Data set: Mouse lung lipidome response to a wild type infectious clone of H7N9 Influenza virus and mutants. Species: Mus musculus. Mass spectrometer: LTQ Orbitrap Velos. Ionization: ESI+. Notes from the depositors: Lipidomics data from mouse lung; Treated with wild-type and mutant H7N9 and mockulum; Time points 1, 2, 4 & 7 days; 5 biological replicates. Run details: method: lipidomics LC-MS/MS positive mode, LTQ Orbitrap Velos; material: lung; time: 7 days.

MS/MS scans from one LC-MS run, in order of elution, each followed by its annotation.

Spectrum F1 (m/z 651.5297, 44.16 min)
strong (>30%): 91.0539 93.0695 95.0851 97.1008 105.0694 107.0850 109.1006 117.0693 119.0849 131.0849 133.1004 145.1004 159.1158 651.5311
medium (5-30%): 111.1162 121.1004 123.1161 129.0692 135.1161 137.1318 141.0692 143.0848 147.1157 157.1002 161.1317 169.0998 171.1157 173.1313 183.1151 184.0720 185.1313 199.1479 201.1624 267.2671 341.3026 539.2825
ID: Composition C43H71O4+; not identified further. Likely class: Glycerolipids.
Assigned peaks: 651.5311 C43H71O4+ (precursor) | 341.3026 C21H41O3+ | 267.2671 C18H35O+ | 201.1624 C15H21+ | 199.1479 C15H19+ | 185.1313 C14H17+ | 183.1151 C14H15+ | 173.1313 C13H17+ | 171.1157 C13H15+ | 169.0998 C13H13+ | 161.1317 C12H17+ | 159.1158 C12H15+ | 157.1002 C12H13+ | 147.1157 C11H15+ | 145.1004 C11H13+ | 143.0848 C11H11+ | 141.0692 C11H9+ | 137.1318 C10H17+ | 135.1161 C10H15+ | 133.1004 C10H13+ | 131.0849 C10H11+ | 129.0692 C10H9+ | 123.1161 C9H15+ | 121.1004 C9H13+ | 119.0849 C9H11+ | 117.0693 C9H9+ | 111.1162 C8H15+ | 109.1006 C8H13+ | 107.0850 C8H11+ | 105.0694 C8H9+ | 97.1008 C7H13+ | 95.0851 C7H11+ | 93.0695 C7H9+ | 91.0539 C7H7+

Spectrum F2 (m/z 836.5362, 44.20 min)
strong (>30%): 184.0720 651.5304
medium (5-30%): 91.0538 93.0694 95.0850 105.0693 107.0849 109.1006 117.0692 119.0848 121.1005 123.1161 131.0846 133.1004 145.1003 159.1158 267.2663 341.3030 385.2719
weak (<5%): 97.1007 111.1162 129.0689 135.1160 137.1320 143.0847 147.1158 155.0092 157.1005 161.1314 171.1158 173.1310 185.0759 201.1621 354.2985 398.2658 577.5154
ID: Lipid: PS 40:6 (C46H78NO10P, [M+H]+).
Assigned peaks: 385.2719 C25H37O3+ | 354.2985 C21H40NO3+ | 341.3030 C21H41O3+ | 267.2663 C18H35O+ | 159.1158 C12H15+ | 145.1003 C11H13+ | 133.1004 C10H13+ | 131.0846 C10H11+ | 123.1161 C9H15+ | 121.1005 C9H13+ | 119.0848 C9H11+ | 117.0692 C9H9+ | 111.1162 C8H15+ | 109.1006 C8H13+ | 107.0849 C8H11+ | 105.0693 C8H9+ | 97.1007 C7H13+ | 95.0850 C7H11+ | 93.0694 C7H9+ | 91.0538 C7H7+

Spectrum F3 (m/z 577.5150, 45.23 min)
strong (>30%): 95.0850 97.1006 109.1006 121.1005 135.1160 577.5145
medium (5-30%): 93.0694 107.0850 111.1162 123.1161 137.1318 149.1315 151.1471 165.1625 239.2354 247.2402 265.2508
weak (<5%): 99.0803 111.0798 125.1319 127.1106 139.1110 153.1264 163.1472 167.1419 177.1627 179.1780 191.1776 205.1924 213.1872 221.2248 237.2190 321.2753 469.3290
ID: Composition C37H69O4+; not identified further. Likely class: Glycerolipids.
Assigned peaks: 577.5145 C37H69O4+ (precursor) | 265.2508 C18H33O+ | 247.2402 C18H31+ | 239.2354 C16H31O+ | 221.2248 C16H29+ | 165.1625 C12H21+ | 163.1472 C12H19+ | 153.1264 C10H17O+ | 151.1471 C11H19+ | 149.1315 C11H17+ | 137.1318 C10H17+ | 135.1160 C10H15+ | 125.1319 C9H17+ | 123.1161 C9H15+ | 121.1005 C9H13+ | 111.1162 C8H15+ | 109.1006 C8H13+ | 107.0850 C8H11+ | 97.1006 C7H13+ | 95.0850 C7H11+ | 93.0694 C7H9+

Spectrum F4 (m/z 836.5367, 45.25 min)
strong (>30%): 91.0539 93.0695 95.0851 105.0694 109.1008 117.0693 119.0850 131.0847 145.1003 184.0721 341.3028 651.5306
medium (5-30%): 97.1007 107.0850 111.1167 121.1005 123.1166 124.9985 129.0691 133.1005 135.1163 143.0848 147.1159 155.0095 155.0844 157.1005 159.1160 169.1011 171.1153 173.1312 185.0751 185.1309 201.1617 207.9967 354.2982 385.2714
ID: Fragments are those of a phosphatidylserine. Mass fits PS 40:6, C46H78NO10P, as [M+H]+.
Assigned peaks: 354.2982 C21H40NO3+ | 341.3028 C21H41O3+ | 201.1617 C15H21+ | 185.1309 C14H17+ | 173.1312 C13H17+ | 171.1153 C13H15+ | 169.1011 C13H13+ | 159.1160 C12H15+ | 157.1005 C12H13+ | 155.0844 C12H11+ | 155.0095 C3H8O5P+ | 147.1159 C11H15+ | 145.1003 C11H13+ | 143.0848 C11H11+ | 135.1163 C10H15+ | 133.1005 C10H13+ | 131.0847 C10H11+ | 129.0691 C10H9+ | 123.1166 C9H15+ | 121.1005 C9H13+ | 119.0850 C9H11+ | 117.0693 C9H9+ | 111.1167 C8H15+ | 109.1008 C8H13+ | 107.0850 C8H11+ | 105.0694 C8H9+ | 97.1007 C7H13+ | 95.0851 C7H11+ | 93.0695 C7H9+ | 91.0539 C7H7+

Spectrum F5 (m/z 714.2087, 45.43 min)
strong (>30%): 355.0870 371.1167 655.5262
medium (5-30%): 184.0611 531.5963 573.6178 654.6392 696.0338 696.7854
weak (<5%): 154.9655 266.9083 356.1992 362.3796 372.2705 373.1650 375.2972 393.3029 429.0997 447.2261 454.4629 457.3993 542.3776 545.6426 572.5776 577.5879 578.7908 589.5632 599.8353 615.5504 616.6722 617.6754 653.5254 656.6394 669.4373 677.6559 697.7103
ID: Not annotated.

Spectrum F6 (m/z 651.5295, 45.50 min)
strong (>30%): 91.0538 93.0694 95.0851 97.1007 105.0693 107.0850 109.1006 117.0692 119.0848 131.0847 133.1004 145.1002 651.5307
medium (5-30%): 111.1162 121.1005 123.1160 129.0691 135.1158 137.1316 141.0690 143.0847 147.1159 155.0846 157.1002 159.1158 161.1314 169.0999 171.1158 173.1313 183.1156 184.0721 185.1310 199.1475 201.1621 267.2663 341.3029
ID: Ion C43H71O4+, likely [M+H-H2O]+ of C43H72O5; structure open. Likely class: Glycerolipids.
Assigned peaks: 651.5307 C43H71O4+ (precursor) | 341.3029 C21H41O3+ | 267.2663 C18H35O+ | 201.1621 C15H21+ | 199.1475 C15H19+ | 185.1310 C14H17+ | 184.0721 C9H12O4+• | 183.1156 C14H15+ | 173.1313 C13H17+ | 171.1158 C13H15+ | 169.0999 C13H13+ | 161.1314 C12H17+ | 159.1158 C12H15+ | 157.1002 C12H13+ | 155.0846 C12H11+ | 147.1159 C11H15+ | 145.1002 C11H13+ | 143.0847 C11H11+ | 141.0690 C11H9+ | 137.1316 C10H17+ | 135.1158 C10H15+ | 133.1004 C10H13+ | 131.0847 C10H11+ | 129.0691 C10H9+ | 123.1160 C9H15+ | 121.1005 C9H13+ | 119.0848 C9H11+ | 117.0692 C9H9+ | 111.1162 C8H15+ | 109.1006 C8H13+ | 107.0850 C8H11+ | 105.0693 C8H9+ | 97.1007 C7H13+ | 95.0851 C7H11+ | 93.0694 C7H9+ | 91.0538 C7H7+

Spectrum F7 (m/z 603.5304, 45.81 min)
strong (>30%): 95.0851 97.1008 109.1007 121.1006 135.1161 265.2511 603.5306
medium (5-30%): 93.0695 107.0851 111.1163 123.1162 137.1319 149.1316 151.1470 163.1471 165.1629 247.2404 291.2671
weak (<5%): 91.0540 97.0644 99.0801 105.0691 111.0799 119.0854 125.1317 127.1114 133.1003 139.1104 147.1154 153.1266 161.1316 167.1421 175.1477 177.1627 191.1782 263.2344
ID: Composition C39H71O4+; not identified further. Likely class: Glycerolipids.
Assigned peaks: 603.5306 C39H71O4+ (precursor) | 291.2671 C20H35O+ | 265.2511 C18H33O+ | 247.2404 C18H31+ | 191.1782 C14H23+ | 165.1629 C12H21+ | 163.1471 C12H19+ | 153.1266 C10H17O+ | 151.1470 C11H19+ | 149.1316 C11H17+ | 147.1154 C11H15+ | 139.1104 C9H15O+ | 137.1319 C10H17+ | 135.1161 C10H15+ | 125.1317 C9H17+ | 123.1162 C9H15+ | 121.1006 C9H13+ | 111.1163 C8H15+ | 111.0799 C7H11O+ | 109.1007 C8H13+ | 107.0851 C8H11+ | 97.1008 C7H13+ | 95.0851 C7H11+ | 93.0695 C7H9+

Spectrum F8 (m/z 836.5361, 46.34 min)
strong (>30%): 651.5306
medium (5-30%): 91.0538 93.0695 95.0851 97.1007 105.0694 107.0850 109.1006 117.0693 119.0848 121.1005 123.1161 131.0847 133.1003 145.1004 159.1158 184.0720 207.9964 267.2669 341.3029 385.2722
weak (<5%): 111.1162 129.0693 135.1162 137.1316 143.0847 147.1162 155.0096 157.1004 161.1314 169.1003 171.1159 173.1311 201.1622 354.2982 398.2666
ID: PS 40:6, C46H78NO10P, [M+H]+; phosphatidylserine by its class-specific fragments.
Assigned peaks: 385.2722 C25H37O3+ | 354.2982 C21H40NO3+ | 341.3029 C21H41O3+ | 267.2669 C18H35O+ | 159.1158 C12H15+ | 145.1004 C11H13+ | 143.0847 C11H11+ | 133.1003 C10H13+ | 131.0847 C10H11+ | 123.1161 C9H15+ | 121.1005 C9H13+ | 119.0848 C9H11+ | 117.0693 C9H9+ | 109.1006 C8H13+ | 107.0850 C8H11+ | 105.0694 C8H9+ | 97.1007 C7H13+ | 95.0851 C7H11+ | 93.0695 C7H9+ | 91.0538 C7H7+

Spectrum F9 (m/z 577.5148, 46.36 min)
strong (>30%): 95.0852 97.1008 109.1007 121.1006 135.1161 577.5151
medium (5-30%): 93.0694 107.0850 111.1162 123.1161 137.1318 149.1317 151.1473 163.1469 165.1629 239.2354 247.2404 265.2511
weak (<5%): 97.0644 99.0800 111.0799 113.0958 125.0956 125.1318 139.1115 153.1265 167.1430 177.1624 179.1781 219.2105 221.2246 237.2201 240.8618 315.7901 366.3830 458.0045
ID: Composition C37H69O4+; not identified further. Likely class: Glycerolipids.
Assigned peaks: 577.5151 C37H69O4+ (precursor) | 265.2511 C18H33O+ | 247.2404 C18H31+ | 239.2354 C16H31O+ | 221.2246 C16H29+ | 165.1629 C12H21+ | 163.1469 C12H19+ | 153.1265 C10H17O+ | 151.1473 C11H19+ | 149.1317 C11H17+ | 137.1318 C10H17+ | 135.1161 C10H15+ | 125.1318 C9H17+ | 123.1161 C9H15+ | 121.1006 C9H13+ | 111.1162 C8H15+ | 111.0799 C7H11O+ | 109.1007 C8H13+ | 107.0850 C8H11+ | 97.1008 C7H13+ | 95.0852 C7H11+ | 93.0694 C7H9+

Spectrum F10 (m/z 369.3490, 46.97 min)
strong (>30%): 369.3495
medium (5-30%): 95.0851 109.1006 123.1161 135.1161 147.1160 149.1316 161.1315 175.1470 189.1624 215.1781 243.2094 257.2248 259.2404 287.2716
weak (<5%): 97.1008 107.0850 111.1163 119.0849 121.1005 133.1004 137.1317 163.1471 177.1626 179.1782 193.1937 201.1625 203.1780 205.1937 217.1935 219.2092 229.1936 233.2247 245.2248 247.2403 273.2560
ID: Composition C27H45+; not identified further. Likely class: Steroids and steroid derivatives.
Assigned peaks: 369.3495 C27H45+ (precursor) | 287.2716 C21H35+ (C6H10 lost) | 273.2560 C20H33+ (C7H12 lost) | 259.2404 C19H31+ | 257.2248 C19H29+ | 247.2403 C18H31+ | 245.2248 C18H29+ | 243.2094 C18H27+ | 233.2247 C17H29+ | 229.1936 C17H25+ | 219.2092 C16H27+ | 217.1935 C16H25+ | 215.1781 C16H23+ | 205.1937 C15H25+ | 203.1780 C15H23+ | 201.1625 C15H21+ | 193.1937 C14H25+ | 189.1624 C14H21+ | 179.1782 C13H23+ | 177.1626 C13H21+ | 175.1470 C13H19+ | 163.1471 C12H19+ | 161.1315 C12H17+ | 149.1316 C11H17+ | 147.1160 C11H15+ | 137.1317 C10H17+ | 135.1161 C10H15+ | 133.1004 C10H13+ | 123.1161 C9H15+ | 121.1005 C9H13+ | 119.0849 C9H11+ | 111.1163 C8H15+ | 109.1006 C8H13+ | 107.0850 C8H11+ | 97.1008 C7H13+ | 95.0851 C7H11+

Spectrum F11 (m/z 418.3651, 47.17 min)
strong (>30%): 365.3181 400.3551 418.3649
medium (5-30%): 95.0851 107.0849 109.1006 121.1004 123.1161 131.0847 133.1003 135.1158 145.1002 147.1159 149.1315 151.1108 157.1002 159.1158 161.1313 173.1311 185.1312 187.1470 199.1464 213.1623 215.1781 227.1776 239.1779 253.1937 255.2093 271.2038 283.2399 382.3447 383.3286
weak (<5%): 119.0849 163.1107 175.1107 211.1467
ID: Composition C27H48NO2+; not identified further. Likely class: Steroids and steroid derivatives.
Assigned peaks: 418.3649 C27H48NO2+ (precursor) | 400.3551 C27H46NO+ (H2O lost) | 383.3286 C27H43O+ (H2O + NH3 lost) | 382.3447 C27H44N+ (2 H2O lost) | 365.3181 C27H41+ (2 H2O + NH3 lost) | 227.1776 C17H23+ | 215.1781 C16H23+ | 213.1623 C16H21+ | 211.1467 C16H19+ | 199.1464 C15H19+ | 187.1470 C14H19+ | 185.1312 C14H17+ | 175.1107 C12H15O+ | 173.1311 C13H17+ | 163.1107 C11H15O+ | 161.1313 C12H17+ | 159.1158 C12H15+ | 157.1002 C12H13+ | 151.1108 C10H15O+ | 149.1315 C11H17+ | 147.1159 C11H15+ | 145.1002 C11H13+ | 135.1158 C10H15+ | 133.1003 C10H13+ | 131.0847 C10H11+ | 123.1161 C9H15+ | 121.1004 C9H13+ | 119.0849 C9H11+ | 109.1006 C8H13+ | 107.0849 C8H11+ | 95.0851 C7H11+

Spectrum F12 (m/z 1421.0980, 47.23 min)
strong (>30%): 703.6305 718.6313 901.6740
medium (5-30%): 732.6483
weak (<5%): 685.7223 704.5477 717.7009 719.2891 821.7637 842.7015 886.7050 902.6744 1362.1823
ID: No annotation.

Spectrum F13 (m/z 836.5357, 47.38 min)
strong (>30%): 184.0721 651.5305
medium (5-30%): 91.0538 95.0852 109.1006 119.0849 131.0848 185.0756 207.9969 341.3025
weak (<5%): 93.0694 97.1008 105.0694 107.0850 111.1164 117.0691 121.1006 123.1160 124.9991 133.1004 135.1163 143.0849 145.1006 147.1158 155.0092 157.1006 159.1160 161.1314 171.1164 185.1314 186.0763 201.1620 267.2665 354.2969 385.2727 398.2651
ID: [M+H]+ of PS 40:6, C46H78NO10P (rule-based lipid annotation).
Assigned peaks: 341.3025 C21H41O3+ | 145.1006 C11H13+ | 131.0848 C10H11+ | 119.0849 C9H11+ | 117.0691 C9H9+ | 109.1006 C8H13+ | 105.0694 C8H9+ | 95.0852 C7H11+ | 93.0694 C7H9+ | 91.0538 C7H7+

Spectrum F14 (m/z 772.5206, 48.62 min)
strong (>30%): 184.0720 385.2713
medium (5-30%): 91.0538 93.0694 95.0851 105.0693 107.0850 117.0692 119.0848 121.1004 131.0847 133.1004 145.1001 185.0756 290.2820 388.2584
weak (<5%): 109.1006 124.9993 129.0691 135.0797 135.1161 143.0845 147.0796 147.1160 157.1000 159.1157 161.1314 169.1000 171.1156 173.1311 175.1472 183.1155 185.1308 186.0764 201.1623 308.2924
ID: Composition C45H75NO7P+; not identified further. Likely class: Glycerophospholipids.
Assigned peaks: 388.2584 C20H39NO4P+ | 290.2820 C20H36N+ | 184.0720 C5H15NO4P+ | 145.1001 C11H13+ | 133.1004 C10H13+ | 131.0847 C10H11+ | 121.1004 C9H13+ | 119.0848 C9H11+ | 117.0692 C9H9+ | 107.0850 C8H11+ | 105.0693 C8H9+ | 95.0851 C7H11+ | 93.0694 C7H9+ | 91.0538 C7H7+

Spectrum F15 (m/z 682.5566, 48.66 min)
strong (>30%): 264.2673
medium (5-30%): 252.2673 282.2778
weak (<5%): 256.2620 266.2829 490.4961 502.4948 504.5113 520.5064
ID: Ion C40H76NO7+, likely [M+H-H2O]+ of C40H77NO8; structure open. Likely class: Sphingolipids.
Assigned peaks: 282.2778 C18H36NO+ | 264.2673 C18H34N+ | 252.2673 C17H34N+

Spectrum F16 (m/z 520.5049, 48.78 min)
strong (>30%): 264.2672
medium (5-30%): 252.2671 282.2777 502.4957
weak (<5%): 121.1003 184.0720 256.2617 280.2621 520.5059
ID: Level 3: Cer 18:1;O2/16:0 | C34H67NO3 | [M+H-H2O]+.
Assigned peaks: 520.5059 C34H66NO2+ (precursor) | 502.4957 C34H64NO+ (H2O lost) | 282.2777 C18H36NO+ | 264.2672 C18H34N+ | 252.2671 C17H34N+

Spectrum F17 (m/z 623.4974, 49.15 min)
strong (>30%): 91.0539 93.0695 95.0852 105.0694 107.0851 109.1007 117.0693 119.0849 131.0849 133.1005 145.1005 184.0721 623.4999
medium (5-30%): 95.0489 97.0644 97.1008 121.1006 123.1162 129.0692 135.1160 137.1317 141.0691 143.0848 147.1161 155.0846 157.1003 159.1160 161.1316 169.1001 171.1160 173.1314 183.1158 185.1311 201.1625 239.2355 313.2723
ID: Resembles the [M+H-H2O]+ spectrum of DG 36:6 (m/z 595.4721); the precursor differs by +C2H4. Ion formula C41H67O4+. The scaffold is a hypothesis.
Assigned peaks: 623.4999 C41H67O4+ (precursor) | 201.1625 C15H21+ | 185.1311 C14H17+ | 173.1314 C13H17+ | 171.1160 C13H15+ | 161.1316 C12H17+ | 159.1160 C12H15+ | 147.1161 C11H15+ | 145.1005 C11H13+ | 143.0848 C11H11+ | 137.1317 C10H17+ | 135.1160 C10H15+ | 133.1005 C10H13+ | 131.0849 C10H11+ | 123.1162 C9H15+ | 121.1006 C9H13+ | 119.0849 C9H11+ | 117.0693 C9H9+ | 109.1007 C8H13+ | 107.0851 C8H11+ | 105.0694 C8H9+ | 97.1008 C7H13+ | 95.0852 C7H11+ | 95.0489 C6H7O+ | 93.0695 C7H9+ | 91.0539 C7H7+

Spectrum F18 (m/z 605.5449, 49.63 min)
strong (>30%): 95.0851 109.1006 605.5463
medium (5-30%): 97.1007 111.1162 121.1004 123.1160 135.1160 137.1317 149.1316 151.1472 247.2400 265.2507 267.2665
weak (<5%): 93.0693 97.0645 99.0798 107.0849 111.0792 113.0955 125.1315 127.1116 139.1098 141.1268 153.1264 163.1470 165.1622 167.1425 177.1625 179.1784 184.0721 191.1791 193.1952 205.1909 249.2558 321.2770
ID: Ion C39H73O4+, likely [M+H-H2O]+ of C39H74O5; structure open. Likely class: Glycerolipids.
Assigned peaks: 605.5463 C39H73O4+ (precursor) | 267.2665 C18H35O+ | 265.2507 C18H33O+ | 249.2558 C18H33+ | 247.2400 C18H31+ | 165.1622 C12H21+ | 163.1470 C12H19+ | 151.1472 C11H19+ | 149.1316 C11H17+ | 137.1317 C10H17+ | 135.1160 C10H15+ | 125.1315 C9H17+ | 123.1160 C9H15+ | 121.1004 C9H13+ | 111.1162 C8H15+ | 109.1006 C8H13+ | 107.0849 C8H11+ | 97.1007 C7H13+ | 95.0851 C7H11+ | 93.0693 C7H9+
